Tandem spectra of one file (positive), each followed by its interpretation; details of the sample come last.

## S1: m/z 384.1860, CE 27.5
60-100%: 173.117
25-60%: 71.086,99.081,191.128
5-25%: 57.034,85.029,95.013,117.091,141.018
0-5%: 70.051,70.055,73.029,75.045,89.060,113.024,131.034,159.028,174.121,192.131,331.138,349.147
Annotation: Likely formula C15H26O10 ([M+NH4]+, ion C15H30NO10+).
Peak assignments: 191.128: C9H19O4+; 173.117: C9H17O3+; 141.018: C6H5O4+; 117.091: C6H13O2+; 113.024: C5H5O3+; 99.081: C6H11O+; 95.013: C5H3O2+; 85.029: C4H5O2+; 71.086: C5H11+; 57.034: C3H5O+

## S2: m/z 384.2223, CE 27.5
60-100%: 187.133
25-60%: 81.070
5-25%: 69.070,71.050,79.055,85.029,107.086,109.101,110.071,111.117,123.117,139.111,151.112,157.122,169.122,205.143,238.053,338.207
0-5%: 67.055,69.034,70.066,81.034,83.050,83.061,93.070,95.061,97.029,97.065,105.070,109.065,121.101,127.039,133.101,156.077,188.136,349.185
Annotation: Likely formula C16H30O9 ([M+NH4]+, ion C16H34NO9+).
Peak assignments: 205.143: C10H21O4+; 187.133: C10H19O3+; 169.122: C10H17O2+; 157.122: C9H17O2+; 151.112: C10H15O+; 139.111: C9H15O+; 123.117: C9H15+; 111.117: C8H15+; 109.101: C8H13+; 107.086: C8H11+; 85.029: C4H5O2+; 81.070: C6H9+; 79.055: C6H7+; 71.050: C4H7O+; 69.070: C5H9+

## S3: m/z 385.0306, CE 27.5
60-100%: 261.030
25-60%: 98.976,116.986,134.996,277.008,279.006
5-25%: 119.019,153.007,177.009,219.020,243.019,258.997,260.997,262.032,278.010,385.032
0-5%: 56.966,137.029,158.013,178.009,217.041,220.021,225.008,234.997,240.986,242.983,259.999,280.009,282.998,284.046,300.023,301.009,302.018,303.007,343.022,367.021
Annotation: No confident match or formula.

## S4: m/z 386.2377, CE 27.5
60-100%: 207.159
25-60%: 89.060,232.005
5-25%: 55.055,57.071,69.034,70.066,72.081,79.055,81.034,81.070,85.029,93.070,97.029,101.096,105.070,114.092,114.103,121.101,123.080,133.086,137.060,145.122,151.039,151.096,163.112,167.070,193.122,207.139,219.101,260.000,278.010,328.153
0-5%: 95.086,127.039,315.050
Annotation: Likely formula C16H32O9 ([M+NH4]+, ion C16H36NO9+).
Peak assignments: 207.159: C10H23O4+; 207.139: C13H19O2+; 193.122: C12H17O2+; 167.070: C9H11O3+; 163.112: C11H15O+; 151.096: C6H15O4+; 151.039: C8H7O3+; 145.122: C8H17O2+; 137.060: C8H9O2+; 133.086: C6H13O3+; 127.039: C6H7O3+; 123.080: C8H11O+; 121.101: C9H13+; 105.070: C8H9+; 101.096: C6H13O+; 97.029: C5H5O2+; 95.086: C7H11+; 93.070: C7H9+; 89.060: C4H9O2+; 85.029: C4H5O2+; 81.070: C6H9+; 81.034: C5H5O+; 79.055: C6H7+; 69.034: C4H5O+; 57.071: C4H9+; 55.055: C4H7+
Possible structures for C16H32O9 [M+NH4]+ (probability): CCCCOCCOCCOCCOC1OC(CO)C(O)C(O)C1O (in silico): 0.22; not listed: 0.78

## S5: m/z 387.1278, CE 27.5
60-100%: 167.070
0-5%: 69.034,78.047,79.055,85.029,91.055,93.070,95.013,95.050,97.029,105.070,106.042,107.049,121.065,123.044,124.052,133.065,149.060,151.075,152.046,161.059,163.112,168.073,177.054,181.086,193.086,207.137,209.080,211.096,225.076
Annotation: Composition C17H23O10+; not identified further.
Peak assignments: 211.096: C11H15O4+; 193.086: C11H13O3+; 167.070: C9H11O3+; 123.044: C7H7O2+

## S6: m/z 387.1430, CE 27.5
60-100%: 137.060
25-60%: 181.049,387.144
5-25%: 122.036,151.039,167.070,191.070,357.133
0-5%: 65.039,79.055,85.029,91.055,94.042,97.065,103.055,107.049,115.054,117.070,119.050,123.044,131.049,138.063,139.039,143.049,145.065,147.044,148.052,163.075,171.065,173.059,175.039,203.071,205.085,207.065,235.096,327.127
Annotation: Composition C21H23O7+; not identified further.
Peak assignments: 387.144: C21H23O7+ (precursor); 357.133: C20H21O6+ (CH2O lost); 207.065: C11H11O4+; 191.070: C11H11O3+; 181.049: C9H9O4+; 167.070: C9H11O3+; 151.039: C8H7O3+; 137.060: C8H9O2+; 131.049: C9H7O+

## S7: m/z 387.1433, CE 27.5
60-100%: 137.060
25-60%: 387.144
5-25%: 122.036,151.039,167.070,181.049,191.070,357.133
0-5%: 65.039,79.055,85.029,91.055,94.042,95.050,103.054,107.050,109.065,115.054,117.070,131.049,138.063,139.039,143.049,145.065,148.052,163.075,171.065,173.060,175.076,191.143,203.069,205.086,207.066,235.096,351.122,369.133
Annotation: Composition C21H23O7+; not identified further.
Peak assignments: 387.144: C21H23O7+ (precursor); 357.133: C20H21O6+ (CH2O lost); 191.070: C11H11O3+; 181.049: C9H9O4+; 167.070: C9H11O3+; 151.039: C8H7O3+; 137.060: C8H9O2+

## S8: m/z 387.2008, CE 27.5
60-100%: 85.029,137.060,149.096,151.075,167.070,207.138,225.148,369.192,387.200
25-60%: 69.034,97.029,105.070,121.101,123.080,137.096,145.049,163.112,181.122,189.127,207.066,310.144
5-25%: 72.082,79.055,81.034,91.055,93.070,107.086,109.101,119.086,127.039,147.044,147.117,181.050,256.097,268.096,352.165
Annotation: Composition C19H31O8+; not identified further.
Peak assignments: 387.200: C19H31O8+ (precursor); 369.192: C19H29O7+ (H2O lost); 225.148: C13H21O3+; 207.138: C13H19O2+; 207.066: C11H11O4+; 189.127: C13H17O+; 181.122: C11H17O2+; 181.050: C9H9O4+; 167.070: C9H11O3+; 163.112: C11H15O+; 151.075: C9H11O2+; 149.096: C10H13O+; 147.117: C11H15+; 147.044: C9H7O2+; 145.049: C6H9O4+; 137.096: C9H13O+; 137.060: C8H9O2+; 127.039: C6H7O3+; 123.080: C8H11O+; 121.101: C9H13+; 119.086: C9H11+; 109.101: C8H13+; 107.086: C8H11+; 105.070: C8H9+; 97.029: C5H5O2+; 93.070: C7H9+; 91.055: C7H7+; 85.029: C4H5O2+; 81.034: C5H5O+; 79.055: C6H7+; 69.034: C4H5O+

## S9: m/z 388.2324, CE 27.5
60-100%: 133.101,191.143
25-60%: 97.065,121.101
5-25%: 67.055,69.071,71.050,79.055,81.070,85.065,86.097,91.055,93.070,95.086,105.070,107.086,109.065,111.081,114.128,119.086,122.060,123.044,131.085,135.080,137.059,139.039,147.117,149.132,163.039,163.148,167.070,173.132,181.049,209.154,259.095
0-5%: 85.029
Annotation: Composition C19H34NO7+; not identified further.
Peak assignments: 209.154: C13H21O2+; 191.143: C13H19O+; 181.049: C9H9O4+; 173.132: C13H17+; 167.070: C9H11O3+; 163.148: C12H19+; 163.039: C9H7O3+; 149.132: C11H17+; 147.117: C11H15+; 139.039: C7H7O3+; 137.059: C8H9O2+; 135.080: C9H11O+; 133.101: C10H13+; 131.085: C10H11+; 123.044: C7H7O2+; 121.101: C9H13+; 119.086: C9H11+; 111.081: C7H11O+; 109.065: C7H9O+; 107.086: C8H11+; 105.070: C8H9+; 97.065: C6H9O+; 95.086: C7H11+; 93.070: C7H9+; 91.055: C7H7+; 85.065: C5H9O+; 85.029: C4H5O2+; 81.070: C6H9+; 79.055: C6H7+; 71.050: C4H7O+; 69.071: C5H9+; 67.055: C5H7+

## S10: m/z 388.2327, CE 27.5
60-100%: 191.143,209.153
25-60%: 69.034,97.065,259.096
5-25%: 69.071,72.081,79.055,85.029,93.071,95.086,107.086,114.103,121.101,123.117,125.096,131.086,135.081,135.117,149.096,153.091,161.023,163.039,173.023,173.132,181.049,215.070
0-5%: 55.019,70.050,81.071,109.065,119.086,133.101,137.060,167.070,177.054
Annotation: Likely formula C19H30O7 ([M+NH4]+, ion C19H34NO7+).
Peak assignments: 209.153: C13H21O2+; 191.143: C13H19O+; 181.049: C9H9O4+; 177.054: C10H9O3+; 173.132: C13H17+; 167.070: C9H11O3+; 163.039: C9H7O3+; 161.023: C9H5O3+; 153.091: C9H13O2+; 149.096: C10H13O+; 137.060: C8H9O2+; 135.117: C10H15+; 135.081: C9H11O+; 133.101: C10H13+; 131.086: C10H11+; 125.096: C8H13O+; 123.117: C9H15+; 121.101: C9H13+; 119.086: C9H11+; 109.065: C7H9O+; 107.086: C8H11+; 97.065: C6H9O+; 95.086: C7H11+; 93.071: C7H9+; 85.029: C4H5O2+; 81.071: C6H9+; 79.055: C6H7+; 69.071: C5H9+; 69.034: C4H5O+; 55.019: C3H3O+

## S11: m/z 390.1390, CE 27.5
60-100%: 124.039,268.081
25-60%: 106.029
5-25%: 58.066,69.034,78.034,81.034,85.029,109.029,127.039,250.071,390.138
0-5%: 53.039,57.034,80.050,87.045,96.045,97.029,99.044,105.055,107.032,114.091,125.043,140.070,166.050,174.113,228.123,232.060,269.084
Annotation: Likely formula C16H23NO10 ([M+H]+, ion C16H24NO10+).
Peak assignments: 390.138: C16H24NO10+ (precursor); 268.081: C12H14NO6+; 127.039: C6H7O3+; 124.039: C6H6NO2+; 114.091: C6H12NO+; 109.029: C6H5O2+; 106.029: C6H4NO+; 97.029: C5H5O2+; 85.029: C4H5O2+; 81.034: C5H5O+; 78.034: C5H4N+; 69.034: C4H5O+; 58.066: C3H8N+
Possible structures for C16H23NO10 [M+H]+ (probability): O=C(OCC1OC(OCC(O)C(O)CO)C(O)C(O)C1O)c1cccnc1 (in silico): 0.22; not listed: 0.78

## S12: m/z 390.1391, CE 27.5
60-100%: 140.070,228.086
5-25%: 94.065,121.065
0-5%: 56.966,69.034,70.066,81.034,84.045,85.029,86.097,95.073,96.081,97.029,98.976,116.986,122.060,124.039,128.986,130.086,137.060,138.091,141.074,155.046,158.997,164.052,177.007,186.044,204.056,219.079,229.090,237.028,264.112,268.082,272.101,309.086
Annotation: Best ion formula, uncertain: C16H24NO10+.
Peak assignments: 228.086: C10H14NO5+; 140.070: C7H10NO2+; 121.065: C8H9O+; 94.065: C6H8N+; 85.029: C4H5O2+

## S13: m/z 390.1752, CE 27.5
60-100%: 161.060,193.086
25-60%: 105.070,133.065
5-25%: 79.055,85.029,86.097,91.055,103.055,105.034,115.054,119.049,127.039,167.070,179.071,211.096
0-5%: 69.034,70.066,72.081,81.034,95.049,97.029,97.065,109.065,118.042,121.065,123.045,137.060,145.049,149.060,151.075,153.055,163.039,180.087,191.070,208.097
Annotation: Composition C17H28NO9+; not identified further.
Peak assignments: 211.096: C11H15O4+; 208.097: C11H14NO3+; 193.086: C11H13O3+; 179.071: C10H11O3+; 167.070: C9H11O3+; 161.060: C10H9O2+; 153.055: C8H9O3+; 151.075: C9H11O2+; 149.060: C9H9O2+; 137.060: C8H9O2+; 133.065: C9H9O+; 127.039: C6H7O3+; 121.065: C8H9O+; 119.049: C8H7O+; 115.054: C9H7+; 105.070: C8H9+; 105.034: C7H5O+; 103.055: C8H7+; 97.029: C5H5O2+; 95.049: C6H7O+; 91.055: C7H7+; 85.029: C4H5O2+; 79.055: C6H7+; 69.034: C4H5O+

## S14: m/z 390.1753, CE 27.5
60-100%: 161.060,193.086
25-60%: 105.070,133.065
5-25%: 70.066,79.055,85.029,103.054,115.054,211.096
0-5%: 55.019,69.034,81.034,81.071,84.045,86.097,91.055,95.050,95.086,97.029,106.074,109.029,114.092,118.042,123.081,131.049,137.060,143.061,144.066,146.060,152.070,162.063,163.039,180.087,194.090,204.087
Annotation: Composition C17H28NO9+; not identified further.
Peak assignments: 211.096: C11H15O4+; 193.086: C11H13O3+; 161.060: C10H9O2+; 137.060: C8H9O2+; 133.065: C9H9O+; 115.054: C9H7+; 105.070: C8H9+; 103.054: C8H7+; 95.086: C7H11+; 85.029: C4H5O2+; 81.071: C6H9+; 79.055: C6H7+

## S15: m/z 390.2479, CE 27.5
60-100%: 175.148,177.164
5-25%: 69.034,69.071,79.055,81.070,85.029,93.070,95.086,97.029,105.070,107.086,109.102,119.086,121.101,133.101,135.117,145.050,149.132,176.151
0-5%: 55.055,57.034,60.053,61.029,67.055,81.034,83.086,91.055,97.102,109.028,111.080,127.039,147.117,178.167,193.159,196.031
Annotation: Likely formula C19H32O7 ([M+NH4]+, ion C19H36NO7+).
Peak assignments: 177.164: C13H21+; 175.148: C13H19+; 149.132: C11H17+; 145.050: C6H9O4+; 135.117: C10H15+; 133.101: C10H13+; 127.039: C6H7O3+; 121.101: C9H13+; 119.086: C9H11+; 109.102: C8H13+; 107.086: C8H11+; 105.070: C8H9+; 97.029: C5H5O2+; 95.086: C7H11+; 93.070: C7H9+; 85.029: C4H5O2+; 83.086: C6H11+; 81.070: C6H9+; 79.055: C6H7+; 69.071: C5H9+; 69.034: C4H5O+; 67.055: C5H7+; 55.055: C4H7+

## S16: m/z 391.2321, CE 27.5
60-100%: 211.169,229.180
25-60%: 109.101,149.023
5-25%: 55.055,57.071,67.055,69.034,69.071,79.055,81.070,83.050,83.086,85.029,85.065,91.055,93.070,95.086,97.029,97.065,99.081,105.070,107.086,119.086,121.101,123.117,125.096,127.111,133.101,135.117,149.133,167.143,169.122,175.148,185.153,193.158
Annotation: Likely formula C19H34O8 ([M+H]+, ion C19H35O8+).
Peak assignments: 229.180: C13H25O3+; 211.169: C13H23O2+; 193.158: C13H21O+; 185.153: C11H21O2+; 175.148: C13H19+; 169.122: C10H17O2+; 167.143: C11H19O+; 149.133: C11H17+; 149.023: C8H5O3+; 135.117: C10H15+; 133.101: C10H13+; 127.111: C8H15O+; 125.096: C8H13O+; 123.117: C9H15+; 121.101: C9H13+; 119.086: C9H11+; 109.101: C8H13+; 107.086: C8H11+; 105.070: C8H9+; 99.081: C6H11O+; 97.065: C6H9O+; 97.029: C5H5O2+; 95.086: C7H11+; 93.070: C7H9+; 91.055: C7H7+; 85.065: C5H9O+; 85.029: C4H5O2+; 83.086: C6H11+; 83.050: C5H7O+; 81.070: C6H9+; 79.055: C6H7+; 69.071: C5H9+; 69.034: C4H5O+; 67.055: C5H7+; 57.071: C4H9+; 55.055: C4H7+

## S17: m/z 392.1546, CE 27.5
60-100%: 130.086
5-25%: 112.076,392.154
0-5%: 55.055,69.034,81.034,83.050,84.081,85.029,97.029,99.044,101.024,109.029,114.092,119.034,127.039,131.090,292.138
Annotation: Best ion formula, uncertain: C16H26NO10+.
Peak assignments: 392.154: C16H26NO10+ (precursor); 130.086: C6H12NO2+; 119.034: C4H7O4+; 114.092: C6H12NO+; 112.076: C6H10NO+

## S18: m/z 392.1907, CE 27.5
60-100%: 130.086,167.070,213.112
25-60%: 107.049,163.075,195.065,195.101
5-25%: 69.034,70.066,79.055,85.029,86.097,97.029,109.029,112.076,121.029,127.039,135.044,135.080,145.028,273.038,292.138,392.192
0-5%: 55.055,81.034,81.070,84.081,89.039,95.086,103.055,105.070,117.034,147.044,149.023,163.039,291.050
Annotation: Composition C17H30NO9+; not identified further.
Peak assignments: 392.192: C17H30NO9+ (precursor); 292.138: C12H22NO7+; 213.112: C11H17O4+; 195.101: C11H15O3+; 195.065: C10H11O4+; 167.070: C9H11O3+; 163.075: C10H11O2+; 163.039: C9H7O3+; 149.023: C8H5O3+; 147.044: C9H7O2+; 145.028: C9H5O2+; 135.080: C9H11O+; 135.044: C8H7O2+; 127.039: C6H7O3+; 121.029: C7H5O2+; 109.029: C6H5O2+; 107.049: C7H7O+; 97.029: C5H5O2+; 95.086: C7H11+; 89.039: C7H5+; 85.029: C4H5O2+; 81.034: C5H5O+; 79.055: C6H7+; 69.034: C4H5O+; 55.055: C4H7+

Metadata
Organism listed for the study: Ziziphus jujuba
Mass spectrometer: Q Exactive
Project: Reference metabolome of Ziziphus jujuba, several tissues, redundant spectra removed
